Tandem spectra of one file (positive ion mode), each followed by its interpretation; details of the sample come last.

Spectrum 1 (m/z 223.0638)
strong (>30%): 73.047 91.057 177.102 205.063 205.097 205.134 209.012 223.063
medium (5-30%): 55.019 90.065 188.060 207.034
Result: No confident match or formula. Retention time: 1.0 min.

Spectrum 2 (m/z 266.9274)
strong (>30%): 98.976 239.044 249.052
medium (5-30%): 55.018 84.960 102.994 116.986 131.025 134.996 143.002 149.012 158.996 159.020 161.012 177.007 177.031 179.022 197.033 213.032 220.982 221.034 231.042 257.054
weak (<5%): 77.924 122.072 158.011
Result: Not annotated. Retention time: 0.6 min.

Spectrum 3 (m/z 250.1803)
strong (>30%): 58.066 [C3H8N+] 91.055 [C7H7+] 158.118 [C8H16NO2+ loss of C7H8] 250.180 [C15H24NO2+ (precursor)]
medium (5-30%): 128.951 146.962
Result: Ion C15H24NO2+, likely [M]+ of C15H24NO2; structure open. Class: Benzene and substituted derivatives. Confidence 0.90. Retention time: 0.7 min.
Possible structures for C15H24NO2 [M]+ (probability): C[N+](C)(CCCCCC(=O)O)Cc1ccccc1 (in silico) 0.23; something else 0.77

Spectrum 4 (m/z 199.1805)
strong (>30%): 74.097 [C4H12N+] 100.076 [C5H10NO+ loss of C6H13N]
medium (5-30%): 72.045 [C3H6NO+] 83.061 [C4H7N2+] 83.086 [C6H11+] 109.076 [C6H9N2+ loss of C5H14O] 139.073 141.102 [C7H13N2O+ loss of C4H10] 154.122 [C9H16NO+ loss of C2H7N] 156.065 171.087 181.097 199.180 [C11H23N2O+ (precursor)]
weak (<5%): 55.055 [C4H7+] 144.998 154.086
Result: Ion C11H23N2O+, likely [M+H]+ of C11H22N2O; structure open. Class: Organic carbonic acids and derivatives. Confidence 0.90. Retention time: 0.8 min.
Possible structures for C11H22N2O [M+H]+ (probability): 3-cyclohexyl-1,1-diethylurea, CCN(CC)C(=O)NC1CCCCC1 0.20; something else 0.80

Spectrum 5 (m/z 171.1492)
strong (>30%): 72.045 [C3H6NO+ loss of C6H13N] 89.071 [C3H9N2O+ loss of C6H10] 171.149 [C9H19N2O+ (precursor)]
medium (5-30%): 55.055 [C4H7+] 83.086 [C6H11+ loss of C3H8N2O] 126.956 144.966 156.064
weak (<5%): 53.940
Result: Ion C9H19N2O+, likely [M+H]+ of C9H18N2O; structure open. Confidence 0.92. Retention time: 0.9 min.
Possible structures for C9H18N2O [M+H]+ (probability): 3-Cyclohexyl-1,1-dimethylurea, CN(C)C(=O)NC1CCCCC1 0.25; something else 0.75

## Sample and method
Source given for the study: environmental samples
MS platform: Q Exactive HF
Preparation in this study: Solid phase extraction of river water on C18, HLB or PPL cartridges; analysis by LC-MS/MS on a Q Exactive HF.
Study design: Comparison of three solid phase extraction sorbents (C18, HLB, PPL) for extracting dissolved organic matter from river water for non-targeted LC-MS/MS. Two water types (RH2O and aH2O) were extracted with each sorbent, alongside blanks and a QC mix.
Material: river water dissolved organic matter
Extract: PPL solid phase extraction
Study: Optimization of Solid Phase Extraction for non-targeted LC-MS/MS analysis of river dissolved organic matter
